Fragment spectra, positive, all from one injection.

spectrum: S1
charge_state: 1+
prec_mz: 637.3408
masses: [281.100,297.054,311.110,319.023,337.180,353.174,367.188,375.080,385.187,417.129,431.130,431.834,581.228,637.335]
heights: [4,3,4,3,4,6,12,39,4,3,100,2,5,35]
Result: Not annotated. RT = 15.6 min

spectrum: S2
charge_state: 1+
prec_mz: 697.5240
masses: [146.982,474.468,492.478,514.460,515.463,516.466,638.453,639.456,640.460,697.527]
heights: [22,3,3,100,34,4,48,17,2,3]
assignment: ["C2H5NaO4P+",null,null,"C32H61NNaO2+",null,null,"C34H66NNaO6P+ (loss of C3H9N)",null,null,"precursor"]
Result: Lipid SM 32:1;O2 (C37H75N2O6P, [M+Na]+); chains and positions are not fixed. RT = 15.7 min

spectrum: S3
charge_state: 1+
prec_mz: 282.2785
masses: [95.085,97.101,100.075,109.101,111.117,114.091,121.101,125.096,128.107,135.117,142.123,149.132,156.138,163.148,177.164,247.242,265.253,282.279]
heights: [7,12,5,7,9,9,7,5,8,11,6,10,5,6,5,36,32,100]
assignment: ["C7H11+","C7H13+","C5H10NO+","C8H13+","C8H15+","C6H12NO+","C9H13+","C8H13O+","C7H14NO+","C10H15+","C8H16NO+","C11H17+","C9H18NO+",null,null,"C18H31+ (loss of H2O + NH3)","C18H33O+ (loss of NH3)","precursor"]
Result: [M+H]+ of FA 18:1 amide, C18H35NO; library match, given at the level the spectrum supports. Compound class: fatty acid amide. RT = 15.8 min

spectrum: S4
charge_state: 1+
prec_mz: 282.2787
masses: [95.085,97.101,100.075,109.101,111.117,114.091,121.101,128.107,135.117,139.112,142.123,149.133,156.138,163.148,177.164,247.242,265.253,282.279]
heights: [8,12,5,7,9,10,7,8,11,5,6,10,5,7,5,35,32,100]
assignment: ["C7H11+","C7H13+","C5H10NO+","C8H13+","C8H15+","C6H12NO+","C9H13+","C7H14NO+","C10H15+","C9H15O+","C8H16NO+","C11H17+","C9H18NO+",null,null,"C18H31+ (loss of H2O + NH3)","C18H33O+ (loss of NH3)","precursor"]
Result: [M+H]+ of FA 18:1 amide, C18H35NO; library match, given at the level the spectrum supports. Belongs to fatty acid amide. RT = 16.1 min

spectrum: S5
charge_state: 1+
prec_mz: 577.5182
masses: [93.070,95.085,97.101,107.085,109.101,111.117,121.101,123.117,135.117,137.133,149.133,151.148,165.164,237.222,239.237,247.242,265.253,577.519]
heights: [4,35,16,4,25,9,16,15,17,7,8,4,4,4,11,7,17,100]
assignment: ["C7H9+","C7H11+","C7H13+","C8H11+","C8H13+","C8H15+","C9H13+","C9H15+","C10H15+","C10H17+","C11H17+","C11H19+","C12H21+","C16H29O+","C16H31O+","C18H31+","C18H33O+","precursor"]
Result: Composition C37H69O4+; not identified further. Likely class: Glycerolipids. RT = 16.5 min

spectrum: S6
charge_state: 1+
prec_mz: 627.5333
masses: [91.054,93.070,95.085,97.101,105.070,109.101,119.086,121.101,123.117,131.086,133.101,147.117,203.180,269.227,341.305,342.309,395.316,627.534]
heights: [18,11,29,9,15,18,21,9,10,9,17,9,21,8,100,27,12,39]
assignment: ["C7H7+","C7H9+","C7H11+","C7H13+","C8H9+","C8H13+","C9H11+","C9H13+","C9H15+","C10H11+","C10H13+","C11H15+","C15H23+","C20H29+","C21H41O3+",null,"C24H43O4+","precursor"]
Result: Composition C41H71O4+; not identified further. Likely class: Glycerolipids. RT = 16.7 min

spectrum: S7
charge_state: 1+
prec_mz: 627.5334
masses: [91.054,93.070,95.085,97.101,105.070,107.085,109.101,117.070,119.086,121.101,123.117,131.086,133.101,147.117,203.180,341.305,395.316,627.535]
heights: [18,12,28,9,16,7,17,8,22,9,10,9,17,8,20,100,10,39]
assignment: ["C7H7+","C7H9+","C7H11+","C7H13+","C8H9+","C8H11+","C8H13+","C9H9+","C9H11+","C9H13+","C9H15+","C10H11+","C10H13+","C11H15+","C15H23+","C21H41O3+","C24H43O4+","precursor"]
Result: Composition C41H71O4+; not identified further. Likely class: Glycerolipids. RT = 16.8 min

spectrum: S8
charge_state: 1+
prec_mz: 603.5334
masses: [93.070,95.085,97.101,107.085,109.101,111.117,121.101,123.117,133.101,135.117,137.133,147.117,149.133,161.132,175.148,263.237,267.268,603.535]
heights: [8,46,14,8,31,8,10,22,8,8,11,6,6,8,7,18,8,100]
assignment: ["C7H9+","C7H11+","C7H13+","C8H11+","C8H13+","C8H15+","C9H13+","C9H15+","C10H13+","C10H15+","C10H17+","C11H15+","C11H17+","C12H17+","C13H19+","C18H31O+","C18H35O+","precursor"]
Result: C39H71O4+; most likely C39H72O5 as [M+H-H2O]+. No structure assigned. Likely class: Glycerolipids. RT = 17.1 min

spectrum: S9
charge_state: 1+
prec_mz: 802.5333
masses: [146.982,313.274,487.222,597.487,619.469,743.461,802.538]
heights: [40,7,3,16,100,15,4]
assignment: ["C2H5NaO4P+","C19H37O3+",null,"C39H65O4+",null,"C41H69NaO8P+ (loss of C3H9N)","precursor"]
Result: C44H78NNaO8P+; most likely C44H78NO8P as [M+Na]+. No structure assigned. Likely class: Glycerophospholipids. RT = 17.1 min

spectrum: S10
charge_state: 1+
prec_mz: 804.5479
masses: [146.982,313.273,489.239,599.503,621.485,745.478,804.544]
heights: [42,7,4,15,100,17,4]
assignment: ["C2H5NaO4P+","C19H37O3+","C25H39NaO6P+",null,null,"C41H71NaO8P+ (loss of C3H9N)","precursor"]
Result: C44H80NNaO8P+; most likely C44H80NO8P as [M+Na]+. No structure assigned. Likely class: Glycerophospholipids. RT = 18.5 min

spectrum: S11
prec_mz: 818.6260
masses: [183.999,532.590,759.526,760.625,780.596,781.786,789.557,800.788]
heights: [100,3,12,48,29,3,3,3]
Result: Unknown. RT = 18.8 min

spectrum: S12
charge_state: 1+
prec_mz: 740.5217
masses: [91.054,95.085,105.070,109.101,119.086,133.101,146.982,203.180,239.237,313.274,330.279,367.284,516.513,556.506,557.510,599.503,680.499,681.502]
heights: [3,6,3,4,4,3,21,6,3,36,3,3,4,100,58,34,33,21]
assignment: [null,"C7H11+",null,null,"C9H11+",null,null,"C15H23+",null,"C19H37O3+",null,null,null,null,null,"C39H67O4+","C39H71NO6P+ (loss of C2H4O2)",null]
Result: C41H75NO8P+; most likely C41H74NO8P as [M+H]+. No structure assigned. Likely class: Glycerophospholipids. RT = 19.1 min

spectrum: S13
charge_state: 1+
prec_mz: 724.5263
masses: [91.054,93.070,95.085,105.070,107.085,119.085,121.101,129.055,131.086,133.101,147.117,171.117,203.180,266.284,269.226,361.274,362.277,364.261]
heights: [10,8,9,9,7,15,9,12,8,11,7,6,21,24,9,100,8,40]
assignment: ["C7H7+","C7H9+","C7H11+","C8H9+","C8H11+","C9H11+","C9H13+","C6H9O3+","C10H11+","C10H13+","C11H15+","C13H15+","C15H23+","C18H36N+","C20H29+","C23H37O3+",null,"C18H39NO4P+"]
Result: Composition C41H75NO7P+; not identified further. Likely class: Glycerophospholipids. RT = 20.0 min

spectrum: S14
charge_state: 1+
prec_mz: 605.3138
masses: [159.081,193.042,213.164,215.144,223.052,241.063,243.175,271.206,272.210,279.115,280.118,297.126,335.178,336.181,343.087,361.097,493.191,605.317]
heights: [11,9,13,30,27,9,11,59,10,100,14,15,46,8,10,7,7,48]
assignment: ["C11H11O+",null,"C16H21+","C15H19O+","C11H12O3P+",null,"C17H23O+","C19H27O+",null,"C15H20O3P+",null,null,"C19H28O3P+",null,null,null,null,"precursor"]
Result: Tentative: Bis (2,4-di-tert-butylphenyl) pentaerythritol diphosphite (C33H50O6P2, [M+H]+), C1OP(Oc2ccc(C(C)(C)C)cc2C(C)(C)C)OCC12COP(Oc1ccc(C(C)(C)C)cc1C(C)(C)C)OC2, or a close isomer. RT = 20.0 min

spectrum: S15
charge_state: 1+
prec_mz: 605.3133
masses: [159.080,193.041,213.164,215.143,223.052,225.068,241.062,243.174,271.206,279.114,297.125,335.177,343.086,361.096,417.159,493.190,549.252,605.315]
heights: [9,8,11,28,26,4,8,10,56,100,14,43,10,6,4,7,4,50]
assignment: ["C11H11O+",null,"C16H21+","C15H19O+","C11H12O3P+",null,null,"C17H23O+","C19H27O+","C15H20O3P+",null,"C19H28O3P+",null,null,null,null,null,"precursor"]
Result: Bis (2,4-di-tert-butylphenyl) pentaerythritol diphosphite, C33H50O6P2, [M+H]+, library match (level 2). SMILES CC(C)(C)c1ccc(OP2OCC3(CO2)COP(Oc2ccc(C(C)(C)C)cc2C(C)(C)C)OC3)c(C(C)(C)C)c1. RT = 20.2 min

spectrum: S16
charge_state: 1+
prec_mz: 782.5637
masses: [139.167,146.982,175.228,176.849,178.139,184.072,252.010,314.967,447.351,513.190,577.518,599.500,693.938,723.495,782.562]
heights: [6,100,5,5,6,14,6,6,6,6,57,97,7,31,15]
assignment: [null,"C2H5NaO4P+",null,null,null,"C9H12O4+•",null,null,null,null,null,"C37H68NaO4+",null,"C39H73NaO8P+ (loss of C3H9N)","precursor"]
Result: Lipid PC 34:1 (C42H82NO8P, [M+Na]+); chains and positions are not fixed. RT = 20.2 min

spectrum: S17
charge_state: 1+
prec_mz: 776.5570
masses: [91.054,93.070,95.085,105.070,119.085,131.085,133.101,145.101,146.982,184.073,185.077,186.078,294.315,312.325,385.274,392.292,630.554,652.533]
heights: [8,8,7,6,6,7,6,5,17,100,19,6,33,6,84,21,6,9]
assignment: ["C7H7+","C7H9+","C7H11+","C8H9+","C9H11+","C10H11+","C10H13+","C11H13+",null,"C5H15NO4P+",null,null,"C20H40N+","C20H42NO+","C25H37O3+","C20H43NO4P+",null,null]
Result: Composition C45H79NO7P+; not identified further. Likely class: Glycerophospholipids. RT = 21.3 min

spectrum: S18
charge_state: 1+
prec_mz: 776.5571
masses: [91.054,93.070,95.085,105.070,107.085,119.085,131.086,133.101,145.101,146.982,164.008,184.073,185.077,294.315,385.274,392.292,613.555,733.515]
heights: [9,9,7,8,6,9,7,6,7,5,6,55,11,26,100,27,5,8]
assignment: ["C7H7+","C7H9+","C7H11+","C8H9+","C8H11+","C9H11+","C10H11+","C10H13+","C11H13+",null,null,"C5H15NO4P+",null,"C20H40N+","C25H37O3+","C20H43NO4P+","C41H73O3+","C43H74O7P+ (loss of C2H5N)"]
Result: Composition C45H79NO7P+; not identified further. Likely class: Glycerophospholipids. RT = 21.4 min

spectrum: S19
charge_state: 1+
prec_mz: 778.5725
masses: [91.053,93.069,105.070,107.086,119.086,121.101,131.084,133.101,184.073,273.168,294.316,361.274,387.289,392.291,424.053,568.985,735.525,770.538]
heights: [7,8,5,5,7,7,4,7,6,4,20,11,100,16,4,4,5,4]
assignment: ["C7H7+","C7H9+","C8H9+","C8H11+","C9H11+","C9H13+",null,"C10H13+","C5H15NO4P+",null,"C20H40N+","C23H37O3+","C25H39O3+","C24H40O4+•",null,null,null,null]
Result: Composition C45H81NO7P+; not identified further. Likely class: Glycerophospholipids. RT = 21.7 min

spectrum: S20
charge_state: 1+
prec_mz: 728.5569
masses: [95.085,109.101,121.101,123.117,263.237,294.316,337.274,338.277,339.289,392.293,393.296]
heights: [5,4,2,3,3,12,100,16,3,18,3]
assignment: ["C7H11+",null,null,null,null,"C20H40N+","C21H37O3+",null,null,"C20H43NO4P+",null]
Result: Composition C41H79NO7P+; not identified further. Likely class: Glycerophospholipids. RT = 21.9 min

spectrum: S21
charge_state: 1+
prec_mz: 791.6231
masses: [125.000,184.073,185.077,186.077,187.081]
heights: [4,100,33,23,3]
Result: Unassigned. RT = 21.9 min

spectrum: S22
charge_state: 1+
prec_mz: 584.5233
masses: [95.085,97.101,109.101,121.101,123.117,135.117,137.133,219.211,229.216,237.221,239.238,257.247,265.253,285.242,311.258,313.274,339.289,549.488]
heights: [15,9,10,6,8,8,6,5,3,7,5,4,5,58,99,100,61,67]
assignment: ["C7H11+","C7H13+","C8H13+","C9H13+","C9H15+","C10H15+","C10H17+","C16H27+",null,"C16H29O+",null,null,"C18H33O+","C17H33O3+","C19H35O3+","C19H37O3+","C21H39O3+","C35H65O4+ (loss of H2O + NH3)"]
Result: DG 32:1, C35H66O5, [M+NH4]+; diacylglycerol by its class-specific fragments. RT = 21.9 min

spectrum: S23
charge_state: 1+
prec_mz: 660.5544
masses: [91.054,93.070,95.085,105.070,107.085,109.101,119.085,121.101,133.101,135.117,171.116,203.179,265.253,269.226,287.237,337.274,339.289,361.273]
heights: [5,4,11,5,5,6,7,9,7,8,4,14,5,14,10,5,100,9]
assignment: ["C7H7+","C7H9+","C7H11+","C8H9+","C8H11+","C8H13+","C9H11+","C9H13+","C10H13+","C10H15+","C13H15+","C15H23+","C18H33O+","C20H29+","C20H31O+","C21H37O3+","C21H39O3+","C23H37O3+"]
Result: Best ion formula, uncertain: C41H74NO5+. RT = 22.0 min

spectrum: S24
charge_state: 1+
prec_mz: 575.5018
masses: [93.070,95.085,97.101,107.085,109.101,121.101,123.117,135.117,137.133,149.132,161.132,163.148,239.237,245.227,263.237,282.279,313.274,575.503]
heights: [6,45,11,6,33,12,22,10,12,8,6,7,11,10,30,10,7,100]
assignment: ["C7H9+","C7H11+","C7H13+","C8H11+","C8H13+","C9H13+","C9H15+","C10H15+","C10H17+","C11H17+","C12H17+","C12H19+","C16H31O+","C18H29+","C18H31O+",null,"C19H37O3+","precursor"]
Result: Composition C37H67O4+; not identified further. Likely class: Glycerolipids. RT = 22.2 min

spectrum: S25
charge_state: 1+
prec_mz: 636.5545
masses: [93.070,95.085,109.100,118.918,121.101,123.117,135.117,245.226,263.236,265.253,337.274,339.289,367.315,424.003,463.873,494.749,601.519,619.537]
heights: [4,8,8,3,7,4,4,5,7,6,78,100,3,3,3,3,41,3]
assignment: [null,"C7H11+","C8H13+",null,"C9H13+","C9H15+",null,"C18H29+",null,"C18H33O+","C21H37O3+","C21H39O3+",null,null,null,null,"C39H69O4+ (loss of H2O + NH3)",null]
Result: [M+NH4]+ of DG 18:1_18:2, C39H70O5 (rule-based lipid annotation). Double-bond positions are not determined. RT = 22.4 min

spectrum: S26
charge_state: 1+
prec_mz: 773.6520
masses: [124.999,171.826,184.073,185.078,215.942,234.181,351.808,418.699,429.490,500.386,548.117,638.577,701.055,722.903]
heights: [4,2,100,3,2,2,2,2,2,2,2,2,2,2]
assignment: [null,null,"C5H15NO4P+",null,null,null,null,null,null,null,null,null,null,null]
Result: Level 3: SM 39:1;O2 | C44H89N2O6P | [M+H]+. RT = 22.5 min

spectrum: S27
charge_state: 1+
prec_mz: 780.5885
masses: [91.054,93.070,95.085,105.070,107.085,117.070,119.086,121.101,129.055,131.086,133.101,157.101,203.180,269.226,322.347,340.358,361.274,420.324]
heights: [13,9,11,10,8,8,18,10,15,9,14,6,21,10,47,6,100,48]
assignment: ["C7H7+","C7H9+","C7H11+","C8H9+","C8H11+","C9H9+","C9H11+","C9H13+","C6H9O3+","C10H11+","C10H13+","C12H13+","C15H23+","C20H29+","C22H44N+","C22H46NO+","C23H37O3+","C22H47NO4P+"]
Result: Composition C45H83NO7P+; not identified further. Likely class: Glycerophospholipids. RT = 22.9 min

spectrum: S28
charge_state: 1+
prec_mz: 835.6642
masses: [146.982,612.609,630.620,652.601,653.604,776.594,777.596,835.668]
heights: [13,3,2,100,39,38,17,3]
assignment: ["C2H5NaO4P+",null,null,null,null,"C44H84NNaO6P+ (loss of C3H9N)",null,"precursor"]
Result: Lipid SM 42:2;O2 (C47H93N2O6P, [M+Na]+); chains and positions are not fixed. RT = 23.0 min

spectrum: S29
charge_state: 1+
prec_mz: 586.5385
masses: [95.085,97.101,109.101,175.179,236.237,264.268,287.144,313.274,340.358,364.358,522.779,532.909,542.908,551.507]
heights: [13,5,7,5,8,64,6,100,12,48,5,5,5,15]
assignment: ["C7H11+","C7H13+","C8H13+",null,"C16H30N+","C18H34N+",null,"C19H37O3+","C22H46NO+",null,null,null,null,null]
Result: Composition C35H72NO5+; not identified further. Likely class: Glycerolipids. RT = 23.1 min

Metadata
Organism or sample type: Homo sapiens
Method: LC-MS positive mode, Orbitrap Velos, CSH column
Material: plasma
Extract: modified Folch chloroform/methanol
Study: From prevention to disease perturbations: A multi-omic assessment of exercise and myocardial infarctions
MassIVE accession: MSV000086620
